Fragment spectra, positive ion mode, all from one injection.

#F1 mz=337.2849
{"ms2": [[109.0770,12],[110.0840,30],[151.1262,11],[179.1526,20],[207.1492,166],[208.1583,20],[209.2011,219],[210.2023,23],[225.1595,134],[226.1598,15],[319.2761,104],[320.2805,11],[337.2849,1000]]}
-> Composition C20H37N2O2+; not identified further. Retention time: 6.6 min.
Annotated peaks: 207.1492 = C12H19N2O+ | 209.2011 = C13H25N2+ | 225.1595 = C12H21N2O2+ | 319.2761 = C20H35N2O+ | 337.2849 = precursor

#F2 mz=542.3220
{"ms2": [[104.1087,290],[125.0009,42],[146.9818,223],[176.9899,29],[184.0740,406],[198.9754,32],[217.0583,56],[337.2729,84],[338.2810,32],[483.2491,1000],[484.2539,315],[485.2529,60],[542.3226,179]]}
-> Likely formula C26H50NO7P ([M+Na]+, ion C26H50NNaO7P+). Likely class: Glycerophospholipids. Retention time: 6.8 min.
Annotated peaks: 146.9818 = C2H5NaO4P+ | 483.2491 = C23H41NaO7P+ | 542.3226 = precursor

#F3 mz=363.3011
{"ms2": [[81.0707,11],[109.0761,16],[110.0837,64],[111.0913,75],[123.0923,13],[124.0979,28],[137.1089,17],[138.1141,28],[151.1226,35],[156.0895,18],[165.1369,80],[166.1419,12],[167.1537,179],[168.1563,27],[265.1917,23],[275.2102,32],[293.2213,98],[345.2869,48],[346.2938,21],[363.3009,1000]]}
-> Composition C22H39N2O2+; not identified further. Retention time: 6.8 min.
Annotated peaks: 81.0707 = C6H9+ | 109.0761 = C6H9N2+ | 111.0913 = C6H11N2+ | 123.0923 = C7H11N2+ | 151.1226 = C9H15N2+ | 167.1537 = C10H19N2+ | 265.1917 = C15H25N2O2+ | 275.2102 = C17H27N2O+ | 293.2213 = C17H29N2O2+ | 363.3009 = precursor

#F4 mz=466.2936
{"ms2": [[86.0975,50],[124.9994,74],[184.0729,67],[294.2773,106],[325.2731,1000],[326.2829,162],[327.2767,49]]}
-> Composition C22H45NO7P+; not identified further. Likely class: Glycerophospholipids. Retention time: 6.9 min.
Annotated peaks: 124.9994 = C2H6O4P+ | 184.0729 = C5H15NO4P+ | 325.2731 = C20H37O3+

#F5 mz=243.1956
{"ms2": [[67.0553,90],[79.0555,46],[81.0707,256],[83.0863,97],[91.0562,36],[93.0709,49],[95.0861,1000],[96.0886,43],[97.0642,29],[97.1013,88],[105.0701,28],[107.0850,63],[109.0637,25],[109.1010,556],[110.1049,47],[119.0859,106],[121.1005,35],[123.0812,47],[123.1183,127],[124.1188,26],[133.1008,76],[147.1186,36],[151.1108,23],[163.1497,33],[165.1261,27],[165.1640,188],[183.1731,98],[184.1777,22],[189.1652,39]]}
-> Likely formula C14H26O3 ([M+H]+, ion C14H27O3+). Retention time: 7.0 min.
Annotated peaks: 81.0707 = C6H9+ | 83.0863 = C6H11+ | 93.0709 = C7H9+ | 95.0861 = C7H11+ | 97.1013 = C7H13+ | 107.0850 = C8H11+ | 109.1010 = C8H13+ | 119.0859 = C9H11+ | 123.0812 = C8H11O+ | 133.1008 = C10H13+ | 165.1640 = C12H21+

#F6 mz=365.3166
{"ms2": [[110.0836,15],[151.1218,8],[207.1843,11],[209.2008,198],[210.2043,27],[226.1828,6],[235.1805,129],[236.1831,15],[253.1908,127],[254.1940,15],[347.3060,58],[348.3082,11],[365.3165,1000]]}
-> Composition C22H41N2O2+; not identified further. Retention time: 7.2 min.
Annotated peaks: 209.2008 = C13H25N2+ | 235.1805 = C14H23N2O+ | 253.1908 = C14H25N2O2+ | 347.3060 = C22H39N2O+ | 365.3165 = precursor

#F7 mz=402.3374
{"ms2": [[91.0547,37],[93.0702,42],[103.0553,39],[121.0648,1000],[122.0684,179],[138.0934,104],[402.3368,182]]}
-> FA 18:1 amide of tyramine, C26H43NO2, [M+H]+ (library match). Ambiguous: *NCc1cccc(OC)c1 with * = one 18:1 acyl chain fits too. Compound class: N-acyl amide. Retention time: 8.7 min.
Annotated peaks: 91.0547 = C7H7+ | 93.0702 = C7H9+ | 121.0648 = C8H9O+ | 402.3368 = precursor

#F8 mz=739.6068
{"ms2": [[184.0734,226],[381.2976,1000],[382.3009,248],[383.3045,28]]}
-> Composition C42H84NaO8+; not identified further. Retention time: 9.1 min.
Annotated peaks: 184.0734 = C9H12O4+• | 381.2976 = C21H42NaO4+

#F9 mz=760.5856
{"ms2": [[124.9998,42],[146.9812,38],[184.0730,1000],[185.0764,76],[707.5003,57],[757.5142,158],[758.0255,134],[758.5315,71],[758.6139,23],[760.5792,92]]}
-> Lipid PC 34:1 (C42H82NO8P, [M+H]+); chains and positions are not fixed. Retention time: 9.8 min.
Annotated peaks: 124.9998 = C2H6O4P+ | 184.0730 = C5H15NO4P+ | 760.5792 = precursor

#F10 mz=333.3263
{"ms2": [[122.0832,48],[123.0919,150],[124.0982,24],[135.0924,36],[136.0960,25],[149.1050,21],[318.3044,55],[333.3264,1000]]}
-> Composition C22H41N2+; not identified further. Retention time: 10.6 min.
Candidates for C22H41N2 [M]+, with the chance of each: N,N-dimethyl-1-pentadecylpyridin-1-ium-4-amine, CCCCCCCCCCCCCCC[n+]1ccc(N(C)C)cc1, p=0.30 | something else, p=0.70
Annotated peaks: 122.0832 = C7H10N2+• | 123.0919 = C7H11N2+ | 135.0924 = C8H11N2+ | 318.3044 = C21H38N2+• | 333.3264 = precursor

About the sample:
Source given for the study: food metagenome
Acquired on: maXis
Preparation in this study: Ethanol-water (19:1) extraction using FoodOmics protocol; sulfadimethoxine internal standard; C18 reverse-phase UHPLC; Bruker maXis Impact HD, ESI positive, MS and MS/MS.
Material: ground meat
Strain: conventional ground beef
Method: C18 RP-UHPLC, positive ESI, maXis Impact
Extract: ethanol-water (19:1)
Study: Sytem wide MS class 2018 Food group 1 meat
